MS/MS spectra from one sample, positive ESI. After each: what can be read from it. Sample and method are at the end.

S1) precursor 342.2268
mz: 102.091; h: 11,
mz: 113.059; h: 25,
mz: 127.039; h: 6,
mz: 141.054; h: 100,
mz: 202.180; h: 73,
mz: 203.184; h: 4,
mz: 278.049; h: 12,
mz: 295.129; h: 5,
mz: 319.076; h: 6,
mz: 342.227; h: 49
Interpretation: The ion is C18H32NO5+. (p = 0.94). It comes off at 2.3 min.
Fragment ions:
m/z 342.227 C18H32NO5+ precursor
m/z 202.180 C11H24NO2+ (loss of C7H8O3)
m/z 141.054 C7H9O3+
m/z 127.039 C6H7O3+
m/z 113.059 C6H9O2+
m/z 102.091 C5H12NO+

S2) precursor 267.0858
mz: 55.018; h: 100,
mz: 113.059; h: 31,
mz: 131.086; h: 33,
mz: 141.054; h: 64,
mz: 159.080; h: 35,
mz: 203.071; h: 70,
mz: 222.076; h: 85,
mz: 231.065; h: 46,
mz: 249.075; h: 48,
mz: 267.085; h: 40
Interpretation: The ion is C13H15O6+. (p = 0.96). It comes off at 2.3 min.
Fragment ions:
m/z 267.085 C13H15O6+ precursor
m/z 249.075 C13H13O5+ (loss of H2O)
m/z 231.065 C13H11O4+ (loss of 2 H2O)
m/z 159.080 C11H11O+ (loss of C2H4O5)
m/z 141.054 C7H9O3+ (loss of C6H6O3)
m/z 131.086 C10H11+ (loss of C3H4O6)
m/z 113.059 C6H9O2+ (loss of C7H6O4)
m/z 55.018 C3H3O+

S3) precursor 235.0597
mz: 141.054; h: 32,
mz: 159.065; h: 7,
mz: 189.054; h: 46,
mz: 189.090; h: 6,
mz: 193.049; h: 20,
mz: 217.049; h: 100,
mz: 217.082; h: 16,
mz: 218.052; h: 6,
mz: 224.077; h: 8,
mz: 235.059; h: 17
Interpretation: The ion is C12H11O5+. (p = 1.00). It comes off at 2.3 min.
Fragment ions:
m/z 235.059 C12H11O5+ precursor
m/z 217.049 C12H9O4+ (loss of H2O)
m/z 193.049 C10H9O4+ (loss of C2H2O)
m/z 189.054 C11H9O3+ (loss of CH2O2)

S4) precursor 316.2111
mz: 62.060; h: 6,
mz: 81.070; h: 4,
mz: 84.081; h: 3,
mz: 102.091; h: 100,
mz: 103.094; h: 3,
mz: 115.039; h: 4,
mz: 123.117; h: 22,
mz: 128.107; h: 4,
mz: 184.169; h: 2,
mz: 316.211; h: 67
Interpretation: Ion C16H30NO5+, likely [M+H]+ of C16H29NO5; structure open. Class: Fatty Acyls. (p = 0.91). It comes off at 2.3 min.
Chance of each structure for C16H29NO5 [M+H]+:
COC(=O)CCC(=O)OCCN1C(C)(C)CC(O)CC1(C)C, p=0.11
CC1(C)CC(OC(=O)CCCC(=O)O)CC(C)(C)N1CCO (in silico), p=0.03
COC(=O)CCC(=O)OC1CC(C)(C)N(CCO)C(C)(C)C1 (in silico), p=0.03
something else, p=0.83
Fragment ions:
m/z 316.211 C16H30NO5+ precursor
m/z 123.117 C9H15+ (loss of C7H15NO5)
m/z 102.091 C5H12NO+
m/z 81.070 C6H9+
m/z 62.060 C2H8NO+

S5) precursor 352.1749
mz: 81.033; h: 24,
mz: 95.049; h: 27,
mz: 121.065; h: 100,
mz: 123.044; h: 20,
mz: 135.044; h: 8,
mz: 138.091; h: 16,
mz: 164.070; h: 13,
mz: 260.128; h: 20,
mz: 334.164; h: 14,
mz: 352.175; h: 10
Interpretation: Ion C18H26NO6+, likely [M+H]+ of C18H25NO6; structure open. Class: Phenols. (p = 0.92). It comes off at 2.4 min.
Chance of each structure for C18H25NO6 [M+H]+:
CC(O)C(O)C(O)C(O)C=CC=CC(=O)NCCc1ccc(O)cc1 (in silico), p=0.21
something else, p=0.79
Fragment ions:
m/z 352.175 C18H26NO6+ precursor
m/z 334.164 C18H24NO5+ (loss of H2O)
m/z 260.128 C15H18NO3+ (loss of C3H8O3)
m/z 164.070 C9H10NO2+ (loss of C9H16O4)
m/z 138.091 C8H12NO+
m/z 135.044 C8H7O2+
m/z 123.044 C7H7O2+
m/z 121.065 C8H9O+
m/z 95.049 C6H7O+
m/z 81.033 C5H5O+

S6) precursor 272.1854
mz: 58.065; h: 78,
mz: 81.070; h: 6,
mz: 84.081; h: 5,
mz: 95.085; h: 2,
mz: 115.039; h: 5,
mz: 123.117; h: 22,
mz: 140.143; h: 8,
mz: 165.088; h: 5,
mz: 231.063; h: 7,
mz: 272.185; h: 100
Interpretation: Ion C14H26NO4+, likely [M+H]+ of C14H25NO4; structure open. (p = 0.96). It comes off at 2.4 min.
Chance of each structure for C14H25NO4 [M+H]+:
COC(=O)CCC(=O)OC1CC(C)(C)NC(C)(C)C1, p=0.25
CC1(C)CC(OC(=O)CCCC(=O)O)CC(C)(C)N1, p=0.23
CC(CC(=O)OC1CC(C)(C)NC(C)(C)C1)C(=O)O, p=0.04
something else, p=0.48
Fragment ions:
m/z 272.185 C14H26NO4+ precursor
m/z 140.143 C9H18N+ (loss of C5H8O4)
m/z 123.117 C9H15+ (loss of C5H11NO4)
m/z 115.039 C5H7O3+ (loss of C9H19NO)
m/z 84.081 C5H10N+ (loss of C9H16O4)
m/z 81.070 C6H9+ (loss of C8H17NO4)
m/z 58.065 C3H8N+

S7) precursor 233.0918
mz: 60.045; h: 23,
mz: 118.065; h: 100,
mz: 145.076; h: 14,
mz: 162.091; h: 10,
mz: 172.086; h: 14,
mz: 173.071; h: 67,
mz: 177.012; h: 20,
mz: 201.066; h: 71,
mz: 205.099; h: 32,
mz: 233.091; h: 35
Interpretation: Ion C12H13N2O3+, likely [M+H]+ of C12H12N2O3; structure open. (p = 0.98). It comes off at 2.4 min.
Chance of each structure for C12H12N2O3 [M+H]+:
COC1NC(=O)C(=Cc2ccccc2)NC1=O (in silico), p=0.19
COC1=NC(O)C(O)=NC1=Cc1ccccc1 (in silico), p=0.03
something else, p=0.78
Fragment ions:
m/z 233.091 C12H13N2O3+ precursor
m/z 201.066 C11H9N2O2+ (loss of CH4O)
m/z 173.071 C10H9N2O+ (loss of C2H4O2)
m/z 162.091 C10H12NO+ (loss of C2HNO2)
m/z 145.076 C9H9N2+ (loss of C3H4O3)
m/z 118.065 C8H8N+ (loss of C4H5NO3)
m/z 60.045 C2H6NO+ (loss of C10H7NO2)

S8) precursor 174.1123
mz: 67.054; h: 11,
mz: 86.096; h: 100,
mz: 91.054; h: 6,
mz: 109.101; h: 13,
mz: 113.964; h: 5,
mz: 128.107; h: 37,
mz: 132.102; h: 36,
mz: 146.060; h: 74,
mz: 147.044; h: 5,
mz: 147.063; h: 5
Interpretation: Ion C8H16NO3+, likely [M+H]+ of C8H15NO3; structure open. Class: Carboxylic acids and derivatives. (p = 0.94). It comes off at 2.5 min.
Chance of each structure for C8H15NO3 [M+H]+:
N-acetyl-l-leucine, CC(=O)NC(CC(C)C)C(=O)O, p=0.37
N-acetyl-d-norleucine, CCCCC(NC(C)=O)C(=O)O, p=0.07
N-Acetyl-allo-isoleucine, CCC(C)C(NC(C)=O)C(=O)O, p=0.04
something else, p=0.52
Fragment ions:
m/z 132.102 C6H14NO2+ (loss of C2H2O)
m/z 128.107 C7H14NO+ (loss of CH2O2)
m/z 91.054 C7H7+ (loss of CH9NO3)
m/z 86.096 C5H12N+ (loss of C3H4O3)
m/z 67.054 C5H7+ (loss of C3H9NO3)

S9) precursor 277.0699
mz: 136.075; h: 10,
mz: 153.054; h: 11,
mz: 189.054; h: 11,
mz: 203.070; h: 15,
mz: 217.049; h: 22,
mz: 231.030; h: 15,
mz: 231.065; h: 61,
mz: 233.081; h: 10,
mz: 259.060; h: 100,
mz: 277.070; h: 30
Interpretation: The ion is C14H13O6+. (p = 1.00). It comes off at 2.5 min.
Fragment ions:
m/z 277.070 C14H13O6+ precursor
m/z 259.060 C14H11O5+ (loss of H2O)
m/z 233.081 C13H13O4+ (loss of CO2)
m/z 231.065 C13H11O4+ (loss of CH2O2)
m/z 217.049 C12H9O4+ (loss of C2H4O2)
m/z 203.070 C12H11O3+ (loss of C2H2O3)
m/z 189.054 C11H9O3+ (loss of C3H4O3)
m/z 153.054 C8H9O3+ (loss of C6H4O3)

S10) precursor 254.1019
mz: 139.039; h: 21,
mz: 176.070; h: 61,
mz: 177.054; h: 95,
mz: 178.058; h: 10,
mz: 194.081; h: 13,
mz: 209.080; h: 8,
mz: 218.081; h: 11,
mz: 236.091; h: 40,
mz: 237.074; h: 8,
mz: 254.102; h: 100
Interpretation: The ion is C12H16NO5+. (p = 0.99). It comes off at 2.5 min.
Fragment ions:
m/z 254.102 C12H16NO5+ precursor
m/z 236.091 C12H14NO4+ (loss of H2O)
m/z 218.081 C12H12NO3+ (loss of 2 H2O)
m/z 209.080 C11H13O4+ (loss of CH3NO)
m/z 194.081 C10H12NO3+ (loss of C2H4O2)
m/z 177.054 C10H9O3+ (loss of C2H7NO2)
m/z 176.070 C10H10NO2+ (loss of C2H6O3)
m/z 139.039 C7H7O3+ (loss of C5H9NO2)

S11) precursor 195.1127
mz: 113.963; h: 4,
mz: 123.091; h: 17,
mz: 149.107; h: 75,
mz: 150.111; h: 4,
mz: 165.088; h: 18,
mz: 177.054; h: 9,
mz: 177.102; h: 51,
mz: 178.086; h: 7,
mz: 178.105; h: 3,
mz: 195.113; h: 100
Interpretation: The ion is C10H15N2O2+. (p = 0.99). It comes off at 2.6 min.
Chance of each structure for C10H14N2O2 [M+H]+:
3-ethyl-4-(1H-imidazol-5-ylmethyl)oxolan-2-one, CCC1C(=O)OCC1Cc1cnc[nH]1, p=0.11
Laccarin, CC(O)=C1C(O)=NC2C1=NCCC2C, p=0.07
3-(4,5,6,7-tetrahydro-1H-benzimidazol-2-yl)propanoic acid, O=C(O)CCc1nc2c([nH]1)CCCC2, p=0.04
something else, p=0.78
Fragment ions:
m/z 195.113 C10H15N2O2+ precursor
m/z 178.086 C10H12NO2+ (loss of NH3)
m/z 177.102 C10H13N2O+ (loss of H2O)
m/z 149.107 C9H13N2+ (loss of CH2O2)
m/z 123.091 C7H11N2+ (loss of C3H4O2)

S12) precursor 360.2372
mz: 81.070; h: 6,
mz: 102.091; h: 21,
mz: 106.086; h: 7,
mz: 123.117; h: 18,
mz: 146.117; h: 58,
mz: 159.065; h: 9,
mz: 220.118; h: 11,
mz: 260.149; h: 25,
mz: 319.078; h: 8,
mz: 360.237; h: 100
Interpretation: Ion C18H34NO6+, likely [M+H]+ of C18H33NO6; structure open. (p = 0.96). It comes off at 2.6 min.
Chance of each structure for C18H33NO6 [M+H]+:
COC(=O)CCC(=O)OC1CC(C)(C)N(OCC(C)(C)O)C(C)(C)C1, p=0.04
CC(C)(O)CON1C(C)(C)CC(OC(=O)CCCC(=O)O)CC1(C)C, p=0.03
CC1(C)CC(O)CC(C)(C)N1CCOCCOC(=O)CCCC(=O)O (in silico), p=0.03
something else, p=0.90
Fragment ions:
m/z 360.237 C18H34NO6+ precursor
m/z 260.149 C12H22NO5+ (loss of C6H12O)
m/z 220.118 C9H18NO5+ (loss of C9H16O)
m/z 159.065 C7H11O4+
m/z 146.117 C7H16NO2+
m/z 123.117 C9H15+
m/z 106.086 C4H12NO2+
m/z 102.091 C5H12NO+
m/z 81.070 C6H9+

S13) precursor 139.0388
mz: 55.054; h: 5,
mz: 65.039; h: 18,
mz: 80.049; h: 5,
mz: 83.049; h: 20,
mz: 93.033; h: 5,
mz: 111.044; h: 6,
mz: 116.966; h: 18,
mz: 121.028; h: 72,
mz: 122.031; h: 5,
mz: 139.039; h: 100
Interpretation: The ion is C7H7O3+. (p = 1.00). It comes off at 2.6 min.
Fragment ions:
m/z 139.039 C7H7O3+ precursor
m/z 121.028 C7H5O2+ (loss of H2O)
m/z 111.044 C6H7O2+ (loss of CO)
m/z 93.033 C6H5O+ (loss of CH2O2)
m/z 83.049 C5H7O+ (loss of C2O2)
m/z 65.039 C5H5+ (loss of C2H2O3)
m/z 55.054 C4H7+ (loss of C3O3)

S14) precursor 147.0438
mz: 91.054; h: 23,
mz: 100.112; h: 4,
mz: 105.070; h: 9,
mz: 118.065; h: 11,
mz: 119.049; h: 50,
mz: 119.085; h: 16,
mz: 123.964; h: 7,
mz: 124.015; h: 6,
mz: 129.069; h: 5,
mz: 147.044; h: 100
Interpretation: The ion is C9H7O2+. (p = 1.00). It comes off at 2.7 min.
Fragment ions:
m/z 147.044 C9H7O2+ precursor
m/z 119.049 C8H7O+ (loss of CO)
m/z 91.054 C7H7+ (loss of C2O2)

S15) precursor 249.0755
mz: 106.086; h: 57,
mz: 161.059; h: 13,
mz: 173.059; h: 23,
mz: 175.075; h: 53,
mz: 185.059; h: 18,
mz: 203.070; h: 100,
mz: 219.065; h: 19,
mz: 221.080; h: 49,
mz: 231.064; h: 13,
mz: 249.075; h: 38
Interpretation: The ion is C13H13O5+. (p = 0.99). It comes off at 2.7 min.
Fragment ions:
m/z 249.075 C13H13O5+ precursor
m/z 231.064 C13H11O4+ (loss of H2O)
m/z 221.080 C12H13O4+ (loss of CO)
m/z 219.065 C12H11O4+ (loss of CH2O)
m/z 203.070 C12H11O3+ (loss of CH2O2)
m/z 185.059 C12H9O2+ (loss of CH2O2 + H2O)
m/z 175.075 C11H11O2+ (loss of C2H2O3)
m/z 173.059 C11H9O2+ (loss of C2H4O3)
m/z 161.059 C10H9O2+ (loss of C3H4O3)

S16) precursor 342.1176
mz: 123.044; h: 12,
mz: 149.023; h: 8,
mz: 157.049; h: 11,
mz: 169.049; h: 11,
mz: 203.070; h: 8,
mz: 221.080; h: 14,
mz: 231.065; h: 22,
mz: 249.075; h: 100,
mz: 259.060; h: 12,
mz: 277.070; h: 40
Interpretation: Ion C15H20NO8+, likely [M+NH4]+ of C15H16O8; structure open. (p = 1.00). It comes off at 2.7 min.
Fragment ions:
m/z 277.070 C14H13O6+ (loss of CH7NO2)
m/z 259.060 C14H11O5+ (loss of CH9NO3)
m/z 249.075 C13H13O5+ (loss of C2H7NO3)
m/z 231.065 C13H11O4+ (loss of C2H9NO4)
m/z 221.080 C12H13O4+ (loss of C3H7NO4)
m/z 203.070 C12H11O3+ (loss of C3H9NO5)
m/z 169.049 C8H9O4+ (loss of C7H11NO4)
m/z 157.049 C7H9O4+ (loss of C8H11NO4)
m/z 149.023 C8H5O3+ (loss of C7H15NO5)
m/z 123.044 C7H7O2+

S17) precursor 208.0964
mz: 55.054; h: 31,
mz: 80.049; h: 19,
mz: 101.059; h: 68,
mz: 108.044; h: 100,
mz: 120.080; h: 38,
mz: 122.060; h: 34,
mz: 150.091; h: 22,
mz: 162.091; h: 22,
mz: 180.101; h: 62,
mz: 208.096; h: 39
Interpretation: The ion is C11H14NO3+. (p = 0.99). It comes off at 2.7 min.
Fragment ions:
m/z 208.096 C11H14NO3+ precursor
m/z 180.101 C10H14NO2+ (loss of CO)
m/z 162.091 C10H12NO+ (loss of CH2O2)
m/z 150.091 C9H12NO+ (loss of C2H2O2)
m/z 122.060 C7H8NO+ (loss of C4H6O2)
m/z 120.080 C8H10N+ (loss of C3H4O3)
m/z 108.044 C6H6NO+ (loss of C5H8O2)
m/z 101.059 C5H9O2+ (loss of C6H5NO)
m/z 80.049 C5H6N+ (loss of C6H8O3)
m/z 55.054 C4H7+ (loss of C7H7NO3)

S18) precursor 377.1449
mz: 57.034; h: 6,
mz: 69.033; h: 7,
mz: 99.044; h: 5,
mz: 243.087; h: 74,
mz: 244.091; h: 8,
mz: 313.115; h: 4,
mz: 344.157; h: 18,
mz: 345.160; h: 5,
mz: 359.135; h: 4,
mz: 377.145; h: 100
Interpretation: [M+H]+ of C17H20N4O6. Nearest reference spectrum Riboflavin, Cc1cc2nc3c(=O)[nH]c(=O)nc-3n(CC(O)C(O)C(O)CO)c2cc1C; the fit is partial, so an isomer is as likely. It comes off at 2.7 min.
Fragment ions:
m/z 377.145 C17H21N4O6+ precursor
m/z 359.135 C17H19N4O5+ (loss of H2O)
m/z 243.087 C12H11N4O2+ (loss of C5H10O4)
m/z 99.044 C5H7O2+
m/z 69.033 C4H5O+
m/z 57.034 C3H5O+

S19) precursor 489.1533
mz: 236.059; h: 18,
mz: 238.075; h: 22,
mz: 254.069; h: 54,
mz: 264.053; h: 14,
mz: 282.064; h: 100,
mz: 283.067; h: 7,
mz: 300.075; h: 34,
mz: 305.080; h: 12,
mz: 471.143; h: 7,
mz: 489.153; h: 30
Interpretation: Formula C19H18F2N10O4 ([M+H]+), rings plus double bonds: 15. No structure assigned. It comes off at 2.7 min.
Fragment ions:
m/z 489.153 C19H19F2N10O4+ precursor
m/z 471.143 C19H17F2N10O3+ (loss of H2O)
m/z 305.080 C9H11F2N6O4+ (loss of C10H8N4)
m/z 300.075 C11H7FN9O+ (loss of C8H12FNO3)
m/z 282.064 C11H5FN9+
m/z 254.069 C6H10F2N5O4+
m/z 238.075 C6H10F2N5O3+
m/z 236.059 C6H8F2N5O3+

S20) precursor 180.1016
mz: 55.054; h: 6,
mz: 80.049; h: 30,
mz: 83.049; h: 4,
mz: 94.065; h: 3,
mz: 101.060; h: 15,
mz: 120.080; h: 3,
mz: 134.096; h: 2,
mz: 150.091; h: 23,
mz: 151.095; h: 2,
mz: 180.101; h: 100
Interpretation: The ion is C10H14NO2+. (p = 1.00). It comes off at 2.7 min.
Fragment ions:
m/z 180.101 C10H14NO2+ precursor
m/z 150.091 C9H12NO+ (loss of CH2O)
m/z 134.096 C9H12N+ (loss of CH2O2)
m/z 120.080 C8H10N+ (loss of C2H4O2)
m/z 101.060 C5H9O2+ (loss of C5H5N)
m/z 94.065 C6H8N+ (loss of C4H6O2)
m/z 83.049 C5H7O+ (loss of C5H7NO)
m/z 80.049 C5H6N+ (loss of C5H8O2)
m/z 55.054 C4H7+ (loss of C6H7NO2)

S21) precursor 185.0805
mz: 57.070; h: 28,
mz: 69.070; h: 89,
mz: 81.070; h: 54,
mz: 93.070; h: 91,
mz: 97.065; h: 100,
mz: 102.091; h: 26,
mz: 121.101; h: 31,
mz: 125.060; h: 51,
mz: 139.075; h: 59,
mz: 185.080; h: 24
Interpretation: Ion C9H13O4+, likely [M+H]+ of C9H12O4; structure open. (p = 0.84). It comes off at 2.8 min.
Fragment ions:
m/z 185.080 C9H13O4+ precursor
m/z 139.075 C8H11O2+ (loss of CH2O2)
m/z 125.060 C7H9O2+ (loss of C2H4O2)
m/z 97.065 C6H9O+ (loss of C3H4O3)
m/z 93.070 C7H9+ (loss of C2H4O4)
m/z 81.070 C6H9+ (loss of C3H4O4)
m/z 69.070 C5H9+ (loss of C4H4O4)
m/z 57.070 C4H9+ (loss of C5H4O4)

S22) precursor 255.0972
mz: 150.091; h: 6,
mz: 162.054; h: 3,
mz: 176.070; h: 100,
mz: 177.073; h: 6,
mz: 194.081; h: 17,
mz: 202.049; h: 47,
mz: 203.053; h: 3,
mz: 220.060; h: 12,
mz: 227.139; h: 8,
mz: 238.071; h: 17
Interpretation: The ion is C11H15N2O5+. (p = 1.00). It comes off at 2.8 min.
Fragment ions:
m/z 238.071 C11H12NO5+ (loss of NH3)
m/z 220.060 C11H10NO4+ (loss of H2O + NH3)
m/z 202.049 C11H8NO3+ (loss of 2 H2O + NH3)
m/z 194.081 C10H12NO3+ (loss of CH3NO2)
m/z 176.070 C10H10NO2+ (loss of CH5NO3)
m/z 150.091 C9H12NO+ (loss of C2H3NO4)

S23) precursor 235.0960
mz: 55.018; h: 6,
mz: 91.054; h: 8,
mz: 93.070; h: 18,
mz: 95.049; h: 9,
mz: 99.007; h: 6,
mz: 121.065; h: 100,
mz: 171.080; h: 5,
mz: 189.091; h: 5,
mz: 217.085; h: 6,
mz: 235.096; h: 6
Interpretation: The ion is C13H15O4+. (p = 1.00). It comes off at 2.8 min.
Fragment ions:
m/z 235.096 C13H15O4+ precursor
m/z 217.085 C13H13O3+ (loss of H2O)
m/z 189.091 C12H13O2+ (loss of CH2O2)
m/z 171.080 C12H11O+ (loss of CH2O2 + H2O)
m/z 121.065 C8H9O+ (loss of C5H6O3)
m/z 99.007 C4H3O3+ (loss of C9H12O)
m/z 95.049 C6H7O+ (loss of C7H8O3)
m/z 93.070 C7H9+ (loss of C6H6O4)
m/z 91.054 C7H7+ (loss of C6H8O4)
m/z 55.018 C3H3O+ (loss of C10H12O3)

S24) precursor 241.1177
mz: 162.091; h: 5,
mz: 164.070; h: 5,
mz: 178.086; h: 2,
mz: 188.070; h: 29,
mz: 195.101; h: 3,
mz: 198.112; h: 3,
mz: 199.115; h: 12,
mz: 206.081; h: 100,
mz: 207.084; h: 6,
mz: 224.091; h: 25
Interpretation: Ion C11H17N2O4+, likely [M+NH4]+ of C11H13NO4; structure open. (p = 0.96). It comes off at 2.8 min.
Fragment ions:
m/z 224.091 C11H14NO4+ (loss of NH3)
m/z 206.081 C11H12NO3+ (loss of H2O + NH3)
m/z 188.070 C11H10NO2+ (loss of 2 H2O + NH3)
m/z 164.070 C9H10NO2+ (loss of C2H7NO2)
m/z 162.091 C10H12NO+ (loss of CH5NO3)

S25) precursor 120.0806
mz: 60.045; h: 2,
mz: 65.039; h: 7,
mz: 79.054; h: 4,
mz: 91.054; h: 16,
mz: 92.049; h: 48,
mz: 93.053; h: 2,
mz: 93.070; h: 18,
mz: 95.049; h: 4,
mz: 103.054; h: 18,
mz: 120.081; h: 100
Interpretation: The ion is C8H10N+. (p = 1.00). It comes off at 2.8 min.
Fragment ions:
m/z 120.081 C8H10N+ precursor
m/z 103.054 C8H7+ (loss of NH3)
m/z 93.070 C7H9+ (loss of HCN)
m/z 92.049 C6H6N+ (loss of C2H4)
m/z 91.054 C7H7+ (loss of CH3N)
m/z 79.054 C6H7+ (loss of C2H3N)
m/z 65.039 C5H5+ (loss of C3H5N)

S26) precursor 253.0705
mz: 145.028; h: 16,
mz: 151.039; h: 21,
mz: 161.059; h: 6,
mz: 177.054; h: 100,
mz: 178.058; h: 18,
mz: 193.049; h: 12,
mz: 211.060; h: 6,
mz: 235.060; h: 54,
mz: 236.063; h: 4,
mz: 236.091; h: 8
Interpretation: Ion C12H13O6+, likely [M+H]+ of C12H12O6; structure open. (p = 0.90). It comes off at 2.8 min.
Fragment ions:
m/z 235.060 C12H11O5+ (loss of H2O)
m/z 211.060 C10H11O5+ (loss of C2H2O)
m/z 193.049 C10H9O4+ (loss of C2H4O2)
m/z 177.054 C10H9O3+ (loss of C2H4O3)
m/z 161.059 C10H9O2+ (loss of C2H4O4)
m/z 151.039 C8H7O3+ (loss of C4H6O3)
m/z 145.028 C9H5O2+ (loss of C3H8O4)

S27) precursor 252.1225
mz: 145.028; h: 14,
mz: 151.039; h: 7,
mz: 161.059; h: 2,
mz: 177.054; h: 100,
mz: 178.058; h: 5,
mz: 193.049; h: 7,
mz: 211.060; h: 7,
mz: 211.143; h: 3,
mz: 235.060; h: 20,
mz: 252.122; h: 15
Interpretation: The ion is C13H18NO4+. Class: Cinnamic acids and derivatives. (p = 0.97). It comes off at 2.8 min.
Fragment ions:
m/z 252.122 C13H18NO4+ precursor
m/z 193.049 C10H9O4+ (loss of C3H9N)
m/z 177.054 C10H9O3+ (loss of C3H9NO)
m/z 151.039 C8H7O3+ (loss of C5H11NO)

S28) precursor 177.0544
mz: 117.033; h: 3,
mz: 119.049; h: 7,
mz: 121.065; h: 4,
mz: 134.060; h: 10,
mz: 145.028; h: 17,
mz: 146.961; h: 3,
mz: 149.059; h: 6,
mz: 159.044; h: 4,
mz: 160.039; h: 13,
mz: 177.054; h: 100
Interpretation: The ion is C10H9O3+. (p = 0.99). It comes off at 2.8 min.
Fragment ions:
m/z 177.054 C10H9O3+ precursor
m/z 159.044 C10H7O2+ (loss of H2O)
m/z 149.059 C9H9O2+ (loss of CO)
m/z 145.028 C9H5O2+ (loss of CH4O)
m/z 121.065 C8H9O+ (loss of C2O2)
m/z 119.049 C8H7O+ (loss of C2H2O2)
m/z 117.033 C8H5O+ (loss of C2H4O2)

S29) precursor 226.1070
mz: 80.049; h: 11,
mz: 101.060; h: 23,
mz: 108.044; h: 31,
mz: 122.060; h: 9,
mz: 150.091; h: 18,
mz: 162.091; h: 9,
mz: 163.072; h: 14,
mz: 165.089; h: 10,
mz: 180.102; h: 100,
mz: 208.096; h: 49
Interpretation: Ion C11H16NO4+, likely [M+H]+ of C11H15NO4; structure open. (p = 0.99). It comes off at 2.9 min.
Chance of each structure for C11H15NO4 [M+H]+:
5-[2-formyl-5-(hydroxymethyl)pyrrol-1-yl]pentanoic acid, O=Cc1ccc(CO)n1CCCCC(=O)O (in silico), p=0.11
something else, p=0.89
Fragment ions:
m/z 208.096 C11H14NO3+ (loss of H2O)
m/z 180.102 C10H14NO2+ (loss of CH2O2)
m/z 162.091 C10H12NO+ (loss of CH2O2 + H2O)
m/z 150.091 C9H12NO+ (loss of C2H4O3)
m/z 122.060 C7H8NO+ (loss of C4H8O3)
m/z 108.044 C6H6NO+ (loss of C5H10O3)
m/z 101.060 C5H9O2+ (loss of C6H7NO2)
m/z 80.049 C5H6N+ (loss of C6H10O4)

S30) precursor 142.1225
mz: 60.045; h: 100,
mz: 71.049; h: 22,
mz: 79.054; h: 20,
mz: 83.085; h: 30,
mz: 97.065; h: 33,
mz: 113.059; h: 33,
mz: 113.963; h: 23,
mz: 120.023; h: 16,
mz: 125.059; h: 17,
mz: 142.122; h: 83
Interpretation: The ion is C8H16NO+. (p = 0.98). It comes off at 2.9 min.
Chance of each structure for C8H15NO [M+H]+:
N-Cyclohexylacetamide, CC(=O)NC1CCCCC1, p=0.20
something else, p=0.80
Fragment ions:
m/z 142.122 C8H16NO+ precursor
m/z 97.065 C6H9O+ (loss of C2H7N)
m/z 83.085 C6H11+ (loss of C2H5NO)
m/z 79.054 C6H7+ (loss of C2H9NO)
m/z 71.049 C4H7O+ (loss of C4H9N)
m/z 60.045 C2H6NO+ (loss of C6H10)

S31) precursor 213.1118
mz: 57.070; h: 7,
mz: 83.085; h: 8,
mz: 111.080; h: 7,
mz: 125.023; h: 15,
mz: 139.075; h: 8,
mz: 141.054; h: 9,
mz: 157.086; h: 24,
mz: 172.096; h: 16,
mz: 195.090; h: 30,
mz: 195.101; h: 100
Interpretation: The ion is C11H17O4+. (p = 1.00). It comes off at 2.9 min.
Fragment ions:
m/z 195.101 C11H15O3+ (loss of H2O)
m/z 157.086 C8H13O3+ (loss of C3H4O)
m/z 141.054 C7H9O3+ (loss of C4H8O)
m/z 139.075 C8H11O2+ (loss of C3H6O2)
m/z 125.023 C6H5O3+ (loss of C5H12O)
m/z 111.080 C7H11O+ (loss of C4H6O3)
m/z 83.085 C6H11+ (loss of C5H6O4)
m/z 57.070 C4H9+ (loss of C7H8O4)

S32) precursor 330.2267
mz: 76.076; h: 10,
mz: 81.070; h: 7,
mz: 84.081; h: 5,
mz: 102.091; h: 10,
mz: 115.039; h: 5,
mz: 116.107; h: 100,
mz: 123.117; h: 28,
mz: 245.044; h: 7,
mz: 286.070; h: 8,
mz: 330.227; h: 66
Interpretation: Ion C17H32NO5+, likely [M+H]+ of C17H31NO5; structure open. (p = 0.94). It comes off at 2.9 min.
Chance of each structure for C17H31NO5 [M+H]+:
COCCN1C(C)(C)CC(OC(=O)CCCC(=O)O)CC1(C)C (in silico), p=0.09
COCCN1C(C)(C)CC(OC(=O)CCC(=O)OC)CC1(C)C (in silico), p=0.06
something else, p=0.85
Fragment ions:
m/z 330.227 C17H32NO5+ precursor
m/z 123.117 C9H15+
m/z 116.107 C6H14NO+
m/z 115.039 C5H7O3+
m/z 102.091 C5H12NO+
m/z 84.081 C5H10N+
m/z 81.070 C6H9+
m/z 76.076 C3H10NO+

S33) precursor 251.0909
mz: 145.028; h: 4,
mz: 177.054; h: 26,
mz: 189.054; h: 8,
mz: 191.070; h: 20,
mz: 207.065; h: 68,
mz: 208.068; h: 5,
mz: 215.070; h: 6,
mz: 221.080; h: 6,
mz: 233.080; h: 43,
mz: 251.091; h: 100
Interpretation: Ion C13H15O5+, likely [M+H]+ of C13H14O5; structure open. (p = 0.96). It comes off at 2.9 min.
Fragment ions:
m/z 251.091 C13H15O5+ precursor
m/z 233.080 C13H13O4+ (loss of H2O)
m/z 221.080 C12H13O4+ (loss of CH2O)
m/z 215.070 C13H11O3+ (loss of 2 H2O)
m/z 207.065 C11H11O4+ (loss of C2H4O)
m/z 191.070 C11H11O3+ (loss of C2H4O2)
m/z 189.054 C11H9O3+ (loss of C2H6O2)
m/z 177.054 C10H9O3+ (loss of C3H6O2)
m/z 145.028 C9H5O2+ (loss of C4H10O3)

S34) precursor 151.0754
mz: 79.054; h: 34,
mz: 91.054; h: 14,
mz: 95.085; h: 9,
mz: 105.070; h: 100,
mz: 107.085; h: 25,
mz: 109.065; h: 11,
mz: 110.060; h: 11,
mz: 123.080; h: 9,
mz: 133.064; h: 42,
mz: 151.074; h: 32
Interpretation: The ion is C9H11O2+. (p = 1.00). It comes off at 2.9 min.
Fragment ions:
m/z 151.074 C9H11O2+ precursor
m/z 133.064 C9H9O+ (loss of H2O)
m/z 123.080 C8H11O+ (loss of CO)
m/z 109.065 C7H9O+ (loss of C2H2O)
m/z 107.085 C8H11+ (loss of CO2)
m/z 105.070 C8H9+ (loss of CH2O2)
m/z 95.085 C7H11+ (loss of C2O2)
m/z 91.054 C7H7+ (loss of C2H4O2)
m/z 79.054 C6H7+ (loss of C3H4O2)

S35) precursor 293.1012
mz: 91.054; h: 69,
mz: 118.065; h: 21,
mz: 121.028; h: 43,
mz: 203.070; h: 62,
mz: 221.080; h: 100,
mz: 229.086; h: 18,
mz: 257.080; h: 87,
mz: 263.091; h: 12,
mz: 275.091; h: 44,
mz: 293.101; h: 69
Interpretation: Ion C15H17O6+, likely [M+H]+ of C15H16O6; structure open. (p = 1.00). It comes off at 2.9 min.
Chance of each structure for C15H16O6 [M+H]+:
Altenuene, COc1cc(O)c2c(c1)C1=CC(O)C(O)CC1(C)OC2=O, p=0.44
something else, p=0.56
Fragment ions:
m/z 293.101 C15H17O6+ precursor
m/z 275.091 C15H15O5+ (loss of H2O)
m/z 263.091 C14H15O5+ (loss of CH2O)
m/z 257.080 C15H13O4+ (loss of 2 H2O)
m/z 229.086 C14H13O3+ (loss of CH2O2 + H2O)
m/z 221.080 C12H13O4+ (loss of C3H4O2)
m/z 203.070 C12H11O3+ (loss of C3H6O3)
m/z 121.028 C7H5O2+ (loss of C8H12O4)
m/z 91.054 C7H7+

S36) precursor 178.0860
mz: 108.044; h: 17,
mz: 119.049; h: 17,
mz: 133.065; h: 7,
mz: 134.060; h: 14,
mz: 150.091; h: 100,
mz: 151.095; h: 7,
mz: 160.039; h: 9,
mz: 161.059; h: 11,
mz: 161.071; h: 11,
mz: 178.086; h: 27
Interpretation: The ion is C10H12NO2+. (p = 1.00). It comes off at 2.9 min.
Fragment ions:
m/z 178.086 C10H12NO2+ precursor
m/z 161.059 C10H9O2+ (loss of NH3)
m/z 150.091 C9H12NO+ (loss of CO)
m/z 134.060 C8H8NO+ (loss of C2H4O)
m/z 133.065 C9H9O+ (loss of CH3NO)
m/z 119.049 C8H7O+ (loss of C2H5NO)
m/z 108.044 C6H6NO+ (loss of C4H6O)

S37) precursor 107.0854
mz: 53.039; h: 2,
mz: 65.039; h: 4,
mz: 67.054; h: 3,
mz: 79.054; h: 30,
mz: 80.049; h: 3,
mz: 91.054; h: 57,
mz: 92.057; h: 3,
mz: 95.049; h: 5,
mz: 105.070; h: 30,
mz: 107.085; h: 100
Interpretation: The ion is C8H11+. Possibly formed in the source. (p = 1.00). It comes off at 2.9 min.
Fragment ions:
m/z 107.085 C8H11+ precursor
m/z 91.054 C7H7+ (loss of CH4)
m/z 79.054 C6H7+ (loss of C2H4)
m/z 67.054 C5H7+ (loss of C3H4)
m/z 65.039 C5H5+ (loss of C3H6)

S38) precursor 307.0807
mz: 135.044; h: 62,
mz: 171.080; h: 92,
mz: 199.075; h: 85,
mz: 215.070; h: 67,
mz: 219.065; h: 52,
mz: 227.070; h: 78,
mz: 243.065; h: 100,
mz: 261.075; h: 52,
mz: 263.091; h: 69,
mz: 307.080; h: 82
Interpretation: Tentative composition C15H15O7+. (p = 0.76). It comes off at 3.0 min.
Fragment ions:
m/z 307.080 C15H15O7+ precursor
m/z 263.091 C14H15O5+ (loss of CO2)
m/z 261.075 C14H13O5+ (loss of CH2O2)
m/z 243.065 C14H11O4+ (loss of CH2O2 + H2O)
m/z 227.070 C14H11O3+ (loss of CH4O4)
m/z 219.065 C12H11O4+ (loss of C3H4O3)
m/z 215.070 C13H11O3+ (loss of C2H4O4)
m/z 199.075 C13H11O2+ (loss of C2H4O5)
m/z 171.080 C12H11O+ (loss of C3H4O6)
m/z 135.044 C8H7O2+ (loss of C7H8O5)

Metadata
Source given for the study: Alternaria
Mass spectrometer: Q Exactive
Preparation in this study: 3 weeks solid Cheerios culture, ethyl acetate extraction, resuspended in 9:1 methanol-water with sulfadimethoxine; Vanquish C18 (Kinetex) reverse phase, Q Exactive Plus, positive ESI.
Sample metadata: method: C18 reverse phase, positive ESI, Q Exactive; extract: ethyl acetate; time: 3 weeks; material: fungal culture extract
Dataset: Chemical and Genetic Fungal Diversity
